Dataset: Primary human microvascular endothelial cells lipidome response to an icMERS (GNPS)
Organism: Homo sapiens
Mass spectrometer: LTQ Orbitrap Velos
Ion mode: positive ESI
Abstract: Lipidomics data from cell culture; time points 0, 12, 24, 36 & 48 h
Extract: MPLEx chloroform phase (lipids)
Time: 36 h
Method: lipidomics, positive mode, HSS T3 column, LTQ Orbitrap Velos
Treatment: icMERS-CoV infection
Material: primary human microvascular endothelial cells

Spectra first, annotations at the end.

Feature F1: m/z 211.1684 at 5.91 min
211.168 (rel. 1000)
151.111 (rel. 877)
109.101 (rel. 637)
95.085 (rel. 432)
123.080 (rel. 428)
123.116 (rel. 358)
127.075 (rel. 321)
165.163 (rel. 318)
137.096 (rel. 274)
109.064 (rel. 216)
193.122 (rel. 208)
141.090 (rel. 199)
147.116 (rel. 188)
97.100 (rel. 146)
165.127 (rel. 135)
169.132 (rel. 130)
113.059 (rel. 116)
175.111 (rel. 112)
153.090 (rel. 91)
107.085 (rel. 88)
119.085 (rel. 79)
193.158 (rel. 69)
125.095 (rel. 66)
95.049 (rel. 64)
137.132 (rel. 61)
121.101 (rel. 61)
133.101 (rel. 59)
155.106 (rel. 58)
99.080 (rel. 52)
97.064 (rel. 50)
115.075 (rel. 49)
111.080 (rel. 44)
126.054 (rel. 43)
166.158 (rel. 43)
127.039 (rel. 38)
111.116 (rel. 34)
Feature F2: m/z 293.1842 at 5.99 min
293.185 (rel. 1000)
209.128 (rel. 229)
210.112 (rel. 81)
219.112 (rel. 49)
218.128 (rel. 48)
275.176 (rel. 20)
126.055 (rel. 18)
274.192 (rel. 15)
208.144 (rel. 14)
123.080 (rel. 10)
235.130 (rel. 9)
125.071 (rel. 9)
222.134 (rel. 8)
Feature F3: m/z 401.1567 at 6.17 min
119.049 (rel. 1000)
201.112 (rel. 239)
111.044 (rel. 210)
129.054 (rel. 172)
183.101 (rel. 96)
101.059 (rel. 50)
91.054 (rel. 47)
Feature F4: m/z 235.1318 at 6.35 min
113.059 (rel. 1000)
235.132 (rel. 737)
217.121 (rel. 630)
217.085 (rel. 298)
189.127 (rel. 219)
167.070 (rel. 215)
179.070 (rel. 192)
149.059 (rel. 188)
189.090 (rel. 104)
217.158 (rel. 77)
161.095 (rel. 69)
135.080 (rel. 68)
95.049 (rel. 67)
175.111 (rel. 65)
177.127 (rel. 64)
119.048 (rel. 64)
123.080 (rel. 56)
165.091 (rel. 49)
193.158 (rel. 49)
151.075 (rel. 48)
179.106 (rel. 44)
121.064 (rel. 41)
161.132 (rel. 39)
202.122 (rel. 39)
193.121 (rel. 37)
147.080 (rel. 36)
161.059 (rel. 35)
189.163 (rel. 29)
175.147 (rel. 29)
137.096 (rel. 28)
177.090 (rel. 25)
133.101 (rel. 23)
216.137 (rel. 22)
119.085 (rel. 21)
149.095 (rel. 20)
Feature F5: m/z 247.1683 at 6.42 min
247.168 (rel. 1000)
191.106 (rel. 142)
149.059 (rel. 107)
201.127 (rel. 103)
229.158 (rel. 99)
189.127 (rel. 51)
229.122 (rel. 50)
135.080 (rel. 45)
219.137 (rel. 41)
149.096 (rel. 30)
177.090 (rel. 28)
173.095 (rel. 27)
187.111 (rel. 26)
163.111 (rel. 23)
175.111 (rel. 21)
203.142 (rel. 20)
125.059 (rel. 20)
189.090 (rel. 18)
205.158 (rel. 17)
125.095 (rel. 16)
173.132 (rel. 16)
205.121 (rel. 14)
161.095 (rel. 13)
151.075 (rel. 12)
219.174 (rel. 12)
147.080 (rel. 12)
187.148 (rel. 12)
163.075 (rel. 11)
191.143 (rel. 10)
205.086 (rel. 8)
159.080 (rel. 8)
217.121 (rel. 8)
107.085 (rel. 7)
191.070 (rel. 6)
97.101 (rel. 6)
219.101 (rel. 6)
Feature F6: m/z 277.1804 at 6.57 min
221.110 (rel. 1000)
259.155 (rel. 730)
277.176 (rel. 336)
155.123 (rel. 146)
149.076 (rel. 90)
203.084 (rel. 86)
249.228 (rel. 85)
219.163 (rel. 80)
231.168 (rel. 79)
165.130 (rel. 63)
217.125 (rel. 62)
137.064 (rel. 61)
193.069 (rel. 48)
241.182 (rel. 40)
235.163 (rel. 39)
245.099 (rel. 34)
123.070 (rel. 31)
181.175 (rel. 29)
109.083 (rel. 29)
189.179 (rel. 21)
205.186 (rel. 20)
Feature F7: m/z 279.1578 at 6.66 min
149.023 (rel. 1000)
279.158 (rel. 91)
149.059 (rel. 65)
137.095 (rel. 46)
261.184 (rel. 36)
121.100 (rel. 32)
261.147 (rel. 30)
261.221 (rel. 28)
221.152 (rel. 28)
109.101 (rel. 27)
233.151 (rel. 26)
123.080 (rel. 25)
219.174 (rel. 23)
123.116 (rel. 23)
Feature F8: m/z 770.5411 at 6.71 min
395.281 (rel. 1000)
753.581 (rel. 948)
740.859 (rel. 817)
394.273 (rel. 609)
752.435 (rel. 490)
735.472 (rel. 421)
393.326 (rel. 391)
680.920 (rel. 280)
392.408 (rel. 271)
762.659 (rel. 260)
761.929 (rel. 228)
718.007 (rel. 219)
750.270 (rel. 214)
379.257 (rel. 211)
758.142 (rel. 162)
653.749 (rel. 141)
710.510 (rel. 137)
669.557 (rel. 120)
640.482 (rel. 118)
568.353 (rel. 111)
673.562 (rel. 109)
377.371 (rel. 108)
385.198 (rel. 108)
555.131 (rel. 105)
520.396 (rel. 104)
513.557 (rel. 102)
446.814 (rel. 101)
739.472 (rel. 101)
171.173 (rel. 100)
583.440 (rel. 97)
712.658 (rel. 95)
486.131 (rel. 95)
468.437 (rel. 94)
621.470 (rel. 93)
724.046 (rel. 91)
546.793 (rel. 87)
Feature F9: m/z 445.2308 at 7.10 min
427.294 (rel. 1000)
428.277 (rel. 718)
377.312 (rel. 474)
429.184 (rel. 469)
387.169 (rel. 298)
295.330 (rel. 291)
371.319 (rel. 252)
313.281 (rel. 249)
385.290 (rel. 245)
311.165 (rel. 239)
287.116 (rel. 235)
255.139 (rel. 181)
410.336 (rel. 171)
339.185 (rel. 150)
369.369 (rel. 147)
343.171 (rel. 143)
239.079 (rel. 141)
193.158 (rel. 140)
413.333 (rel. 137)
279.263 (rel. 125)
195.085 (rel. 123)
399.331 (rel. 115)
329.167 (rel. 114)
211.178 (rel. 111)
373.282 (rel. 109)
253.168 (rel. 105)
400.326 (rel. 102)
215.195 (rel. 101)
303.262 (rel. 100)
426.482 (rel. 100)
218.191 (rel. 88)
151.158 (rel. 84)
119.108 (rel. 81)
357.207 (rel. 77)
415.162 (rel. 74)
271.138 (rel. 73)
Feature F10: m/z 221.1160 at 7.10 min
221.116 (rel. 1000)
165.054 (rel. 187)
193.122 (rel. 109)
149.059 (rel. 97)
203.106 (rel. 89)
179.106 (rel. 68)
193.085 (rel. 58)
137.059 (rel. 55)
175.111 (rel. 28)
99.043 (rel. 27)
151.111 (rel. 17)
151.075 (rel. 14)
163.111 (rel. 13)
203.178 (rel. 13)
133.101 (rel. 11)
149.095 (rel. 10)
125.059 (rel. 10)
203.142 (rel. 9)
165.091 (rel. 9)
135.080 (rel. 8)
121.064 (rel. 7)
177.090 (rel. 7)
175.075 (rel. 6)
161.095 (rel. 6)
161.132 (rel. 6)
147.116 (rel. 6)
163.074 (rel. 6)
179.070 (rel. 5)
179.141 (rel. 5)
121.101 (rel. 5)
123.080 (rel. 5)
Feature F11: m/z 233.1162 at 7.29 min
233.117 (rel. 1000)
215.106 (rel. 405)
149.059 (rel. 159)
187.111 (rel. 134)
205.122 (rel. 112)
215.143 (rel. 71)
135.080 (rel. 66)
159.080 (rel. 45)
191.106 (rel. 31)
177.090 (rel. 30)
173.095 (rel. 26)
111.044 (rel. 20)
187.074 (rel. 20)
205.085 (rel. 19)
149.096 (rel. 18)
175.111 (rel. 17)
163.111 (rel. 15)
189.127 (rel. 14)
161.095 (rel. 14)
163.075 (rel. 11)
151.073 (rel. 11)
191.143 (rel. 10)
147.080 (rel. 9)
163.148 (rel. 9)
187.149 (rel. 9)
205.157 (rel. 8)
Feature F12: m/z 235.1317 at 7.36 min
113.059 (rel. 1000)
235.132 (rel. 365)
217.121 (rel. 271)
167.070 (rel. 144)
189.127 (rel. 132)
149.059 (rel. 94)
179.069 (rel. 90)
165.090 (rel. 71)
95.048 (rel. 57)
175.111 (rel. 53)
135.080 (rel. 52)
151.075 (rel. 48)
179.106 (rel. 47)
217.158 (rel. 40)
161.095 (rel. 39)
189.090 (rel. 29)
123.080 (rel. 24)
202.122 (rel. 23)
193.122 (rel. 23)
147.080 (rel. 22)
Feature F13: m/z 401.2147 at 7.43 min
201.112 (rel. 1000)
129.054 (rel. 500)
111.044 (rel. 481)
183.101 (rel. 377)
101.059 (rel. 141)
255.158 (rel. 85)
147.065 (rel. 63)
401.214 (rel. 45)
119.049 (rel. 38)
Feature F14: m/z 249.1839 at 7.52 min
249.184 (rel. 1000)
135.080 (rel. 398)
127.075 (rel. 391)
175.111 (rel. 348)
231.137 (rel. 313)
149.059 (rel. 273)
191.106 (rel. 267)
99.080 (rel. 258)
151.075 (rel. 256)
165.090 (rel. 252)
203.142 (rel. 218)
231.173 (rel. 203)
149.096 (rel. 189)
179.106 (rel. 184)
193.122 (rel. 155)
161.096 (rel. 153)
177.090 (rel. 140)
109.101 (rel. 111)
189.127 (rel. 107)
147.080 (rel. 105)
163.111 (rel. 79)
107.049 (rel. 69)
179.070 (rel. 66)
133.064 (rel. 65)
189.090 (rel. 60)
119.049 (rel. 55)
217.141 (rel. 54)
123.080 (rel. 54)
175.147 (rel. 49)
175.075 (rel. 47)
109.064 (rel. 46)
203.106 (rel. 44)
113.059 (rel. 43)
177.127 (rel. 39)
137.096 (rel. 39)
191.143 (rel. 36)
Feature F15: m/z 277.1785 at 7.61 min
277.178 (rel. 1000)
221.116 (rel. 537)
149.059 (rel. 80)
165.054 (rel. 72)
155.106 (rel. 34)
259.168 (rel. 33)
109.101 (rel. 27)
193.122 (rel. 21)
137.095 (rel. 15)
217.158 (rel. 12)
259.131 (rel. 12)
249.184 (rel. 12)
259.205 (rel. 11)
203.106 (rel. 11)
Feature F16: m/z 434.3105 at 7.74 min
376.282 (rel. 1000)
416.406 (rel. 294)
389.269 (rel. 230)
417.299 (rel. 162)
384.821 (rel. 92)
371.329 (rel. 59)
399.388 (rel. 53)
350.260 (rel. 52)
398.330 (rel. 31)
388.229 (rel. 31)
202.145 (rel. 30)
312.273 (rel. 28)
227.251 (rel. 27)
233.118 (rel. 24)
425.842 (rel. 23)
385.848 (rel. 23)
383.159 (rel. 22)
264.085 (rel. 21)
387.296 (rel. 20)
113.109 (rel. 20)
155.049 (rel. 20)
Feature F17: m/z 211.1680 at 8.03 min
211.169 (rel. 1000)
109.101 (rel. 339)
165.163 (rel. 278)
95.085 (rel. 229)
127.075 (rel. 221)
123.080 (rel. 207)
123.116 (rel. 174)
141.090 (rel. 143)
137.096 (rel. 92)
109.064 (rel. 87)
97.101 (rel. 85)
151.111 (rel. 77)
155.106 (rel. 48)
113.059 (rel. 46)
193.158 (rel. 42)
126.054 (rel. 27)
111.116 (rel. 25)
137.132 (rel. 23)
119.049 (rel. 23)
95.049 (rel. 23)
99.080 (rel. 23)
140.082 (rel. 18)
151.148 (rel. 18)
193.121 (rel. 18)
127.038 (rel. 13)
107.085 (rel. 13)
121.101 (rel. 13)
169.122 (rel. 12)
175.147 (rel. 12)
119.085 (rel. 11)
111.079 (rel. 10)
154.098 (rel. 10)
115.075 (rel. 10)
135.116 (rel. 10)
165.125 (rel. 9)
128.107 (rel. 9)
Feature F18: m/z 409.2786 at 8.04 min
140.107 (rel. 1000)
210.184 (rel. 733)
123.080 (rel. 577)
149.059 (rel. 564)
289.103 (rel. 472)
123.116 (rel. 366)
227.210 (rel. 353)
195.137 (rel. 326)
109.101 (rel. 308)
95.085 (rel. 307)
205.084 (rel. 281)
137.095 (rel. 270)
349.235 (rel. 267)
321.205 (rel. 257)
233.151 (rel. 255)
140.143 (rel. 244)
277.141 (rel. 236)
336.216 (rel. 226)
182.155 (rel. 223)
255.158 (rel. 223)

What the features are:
F1 (211.1684): The ion is C13H23O2+.
Peak formulas, by exact mass: 211.168 precursor; 193.158 C13H21O+ (H2O lost); 165.163 C12H21+ (CH2O2 lost); 165.127 C11H17O+ (C2H6O lost); 155.106 C9H15O2+ (C4H8 lost); 153.090 C9H13O2+ (C4H10 lost); 151.111 C10H15O+ (C3H8O lost); 147.116 C11H15+ (C2H8O2 lost); 141.090 C8H13O2+ (C5H10 lost); 137.132 C10H17+ (C3H6O2 lost); 137.096 C9H13O+ (C4H10O lost); 133.101 C10H13+ (C3H10O2 lost); 127.075 C7H11O2+ (C6H12 lost); 125.095 C8H13O+ (C5H10O lost); 123.116 C9H15+ (C4H8O2 lost); 123.080 C8H11O+ (C5H12O lost); 121.101 C9H13+ (C4H10O2 lost); 115.075 C6H11O2+ (C7H12 lost); 113.059 C6H9O2+ (C7H14 lost); 111.080 C7H11O+; 109.101 C8H13+; 109.064 C7H9O+; 107.085 C8H11+; 99.080 C6H11O+; 97.100 C7H13+; 97.064 C6H9O+; 95.085 C7H11+; 95.049 C6H7O+
F2 (293.1842): Likely formula C16H24N2O3 ([M+H]+, ion C16H25N2O3+).
Peak formulas, by exact mass: 293.185 precursor; 275.176 C16H23N2O2+ (H2O lost); 219.112 C12H15N2O2+ (C4H10O lost); 218.128 C14H18O2+•; 210.112 C11H16NO3+ (C5H9N lost); 209.128 C11H17N2O2+ (C5H8O lost); 126.055 C6H8NO2+; 123.080 C8H11O+
F3 (401.1567): Tentative composition C22H25O7+.
Peak formulas, by exact mass: 201.112 C10H17O4+; 183.101 C10H15O3+; 129.054 C6H9O3+; 119.049 C8H7O+; 111.044 C6H7O2+; 101.059 C5H9O2+; 91.054 C7H7+
F4 (235.1318): The ion is C14H19O3+.
Peak formulas, by exact mass: 235.132 precursor; 217.121 C14H17O2+ (H2O lost); 189.127 C13H17O+ (CH2O2 lost); 189.090 C12H13O2+ (C2H6O lost); 179.106 C11H15O2+ (C3H4O lost); 179.070 C10H11O3+ (C4H8 lost); 177.127 C12H17O+ (C2H2O2 lost); 175.111 C12H15O+ (C2H4O2 lost); 167.070 C9H11O3+ (C5H8 lost); 165.091 C10H13O2+ (C4H6O lost); 161.095 C11H13O+ (C3H6O2 lost); 151.075 C9H11O2+ (C5H8O lost); 149.059 C9H9O2+ (C5H10O lost); 135.080 C9H11O+; 123.080 C8H11O+; 121.064 C8H9O+; 119.048 C8H7O+; 113.059 C6H9O2+; 95.049 C6H7O+
F5 (247.1683): The ion is C16H23O2+.
Peak formulas, by exact mass: 247.168 precursor; 229.158 C16H21O+ (H2O lost); 219.174 C15H23O+ (CO lost); 219.137 C14H19O2+ (C2H4 lost); 217.121 C14H17O2+ (C2H6 lost); 205.158 C14H21O+ (C2H2O lost); 205.121 C13H17O2+ (C3H6 lost); 203.142 C14H19O+ (C2H4O lost); 201.127 C14H17O+ (C2H6O lost); 191.143 C13H19O+ (C3H4O lost); 191.106 C12H15O2+ (C4H8 lost); 189.127 C13H17O+ (C3H6O lost); 189.090 C12H13O2+ (C4H10 lost); 187.148 C14H19+ (C2H4O2 lost); 187.111 C13H15O+ (C3H8O lost); 177.090 C11H13O2+ (C5H10 lost); 175.111 C12H15O+ (C4H8O lost); 173.132 C13H17+ (C3H6O2 lost); 173.095 C12H13O+ (C4H10O lost); 163.111 C11H15O+ (C5H8O lost); 163.075 C10H11O2+ (C6H12 lost); 161.095 C11H13O+ (C5H10O lost); 159.080 C11H11O+ (C5H12O lost); 151.075 C9H11O2+ (C7H12 lost); 149.096 C10H13O+ (C6H10O lost); 149.059 C9H9O2+ (C7H14 lost); 147.080 C10H11O+; 135.080 C9H11O+; 125.095 C8H13O+; 125.059 C7H9O2+; 107.085 C8H11+; 97.101 C7H13+
F6 (277.1804): No confident match or formula.
F7 (279.1578): Likely formula C16H22O4 ([M+H]+, ion C16H23O4+).
Peak formulas, by exact mass: 279.158 precursor; 149.059 C9H9O2+; 149.023 C8H5O3+; 137.095 C9H13O+
Ranked candidates for C16H22O4 [M+H]+: Dibutyl phthalate, CCCCOC(=O)c1ccccc1C(=O)OCCCC 0.30; Diisobutyl phthalate, CC(C)COC(=O)c1ccccc1C(=O)OCC(C)C 0.07; MEHP, CCCCC(CC)COC(=O)c1ccccc1C(=O)O 0.06; Octyl hydrogen phthalate, CCCCCCCCOC(=O)c1ccccc1C(=O)O 0.05; other 0.52
F8 (770.5411): No annotation.
F9 (445.2308): Not annotated.
F10 (221.1160): The ion is C13H17O3+.
Peak formulas, by exact mass: 221.116 precursor; 203.106 C13H15O2+ (H2O lost); 193.122 C12H17O2+ (CO lost); 193.085 C11H13O3+ (C2H4 lost); 179.106 C11H15O2+ (C2H2O lost); 175.111 C12H15O+ (CH2O2 lost); 165.091 C10H13O2+ (C3H4O lost); 165.054 C9H9O3+ (C4H8 lost); 163.111 C11H15O+ (C2H2O2 lost); 151.111 C10H15O+ (C3H2O2 lost); 151.075 C9H11O2+ (C4H6O lost); 149.095 C10H13O+ (C3H4O2 lost); 149.059 C9H9O2+ (C4H8O lost); 137.059 C8H9O2+ (C5H8O lost); 135.080 C9H11O+ (C4H6O2 lost); 133.101 C10H13+ (C3H4O3 lost); 125.059 C7H9O2+ (C6H8O lost); 99.043 C5H7O2+
F11 (233.1162): The ion is C14H17O3+.
Peak formulas, by exact mass: 233.117 precursor; 215.106 C14H15O2+ (H2O lost); 205.122 C13H17O2+ (CO lost); 205.085 C12H13O3+ (C2H4 lost); 191.106 C12H15O2+ (C2H2O lost); 187.111 C13H15O+ (CH2O2 lost); 187.074 C12H11O2+ (C2H6O lost); 177.090 C11H13O2+ (C3H4O lost); 175.111 C12H15O+ (C2H2O2 lost); 173.095 C12H13O+ (C2H4O2 lost); 159.080 C11H11O+ (C3H6O2 lost); 149.096 C10H13O+ (C4H4O2 lost); 149.059 C9H9O2+ (C5H8O lost); 135.080 C9H11O+ (C5H6O2 lost); 111.044 C6H7O2+
F12 (235.1317): The ion is C14H19O3+.
Peak formulas, by exact mass: 235.132 precursor; 217.121 C14H17O2+ (H2O lost); 189.127 C13H17O+ (CH2O2 lost); 179.106 C11H15O2+ (C3H4O lost); 179.069 C10H11O3+ (C4H8 lost); 175.111 C12H15O+ (C2H4O2 lost); 167.070 C9H11O3+ (C5H8 lost); 165.090 C10H13O2+ (C4H6O lost); 151.075 C9H11O2+ (C5H8O lost); 149.059 C9H9O2+ (C5H10O lost); 135.080 C9H11O+; 113.059 C6H9O2+; 95.048 C6H7O+
F13 (401.2147): The ion is C20H33O8+.
Peak formulas, by exact mass: 401.214 precursor; 255.158 C14H23O4+; 201.112 C10H17O4+; 183.101 C10H15O3+; 147.065 C6H11O4+; 129.054 C6H9O3+; 111.044 C6H7O2+; 101.059 C5H9O2+
F14 (249.1839): The ion is C16H25O2+.
Peak formulas, by exact mass: 249.184 precursor; 231.173 C16H23O+ (H2O lost); 203.142 C14H19O+ (C2H6O lost); 193.122 C12H17O2+ (C4H8 lost); 191.143 C13H19O+ (C3H6O lost); 191.106 C12H15O2+ (C4H10 lost); 189.127 C13H17O+ (C3H8O lost); 179.106 C11H15O2+ (C5H10 lost); 177.127 C12H17O+ (C4H8O lost); 177.090 C11H13O2+ (C5H12 lost); 175.147 C13H19+ (C3H6O2 lost); 175.111 C12H15O+ (C4H10O lost); 165.090 C10H13O2+ (C6H12 lost); 163.111 C11H15O+ (C5H10O lost); 161.096 C11H13O+ (C5H12O lost); 151.075 C9H11O2+ (C7H14 lost); 149.096 C10H13O+; 149.059 C9H9O2+; 147.080 C10H11O+; 137.096 C9H13O+; 135.080 C9H11O+; 133.064 C9H9O+; 127.075 C7H11O2+; 123.080 C8H11O+; 119.049 C8H7O+; 113.059 C6H9O2+; 109.101 C8H13+; 109.064 C7H9O+; 107.049 C7H7O+; 99.080 C6H11O+
F15 (277.1785): The ion is C17H25O3+.
Peak formulas, by exact mass: 277.178 precursor; 259.168 C17H23O2+ (H2O lost); 221.116 C13H17O3+ (C4H8 lost); 165.054 C9H9O3+; 155.106 C9H15O2+; 149.059 C9H9O2+; 109.101 C8H13+
F16 (434.3105): No annotation.
F17 (211.1680): Likely formula C13H22O2 ([M+H]+, ion C13H23O2+).
Peak formulas, by exact mass: 211.169 precursor; 193.158 C13H21O+ (H2O lost); 165.163 C12H21+ (CH2O2 lost); 155.106 C9H15O2+ (C4H8 lost); 151.148 C11H19+ (C2H4O2 lost); 151.111 C10H15O+ (C3H8O lost); 141.090 C8H13O2+ (C5H10 lost); 137.132 C10H17+ (C3H6O2 lost); 137.096 C9H13O+ (C4H10O lost); 127.075 C7H11O2+ (C6H12 lost); 123.116 C9H15+ (C4H8O2 lost); 123.080 C8H11O+ (C5H12O lost); 113.059 C6H9O2+ (C7H14 lost); 111.116 C8H15+; 109.101 C8H13+; 109.064 C7H9O+; 99.080 C6H11O+; 97.101 C7H13+; 95.085 C7H11+; 95.049 C6H7O+
Ranked candidates for C13H22O2 [M+H]+: 2-heptyl-3,4-dimethyl-2H-furan-5-one, CCCCCCCC1OC(=O)C(C)=C1C 0.17; 5-methyl-3-(5-methylheptyl)furan-2(5H)-one, CCC(C)CCCCC1=CC(C)OC1=O 0.04; 3-nonylideneoxolan-2-one, CCCCCCCCC=C1CCOC1=O 0.03; other 0.76
F18 (409.2786): The ion is C21H37N4O4+. This ion alone may not settle the call.
Peak formulas, by exact mass: 336.216 C19H30NO4+ (C2H7N3 lost); 277.141 C16H21O4+; 255.158 C14H23O4+; 233.151 C13H19N3O+•; 227.210 C13H27N2O+; 210.184 C13H24NO+; 205.084 C12H13O3+; 195.137 C12H19O2+; 149.059 C9H9O2+; 140.143 C9H18N+; 140.107 C8H14NO+; 137.095 C9H13O+; 123.116 C9H15+; 123.080 C8H11O+; 109.101 C8H13+; 95.085 C7H11+
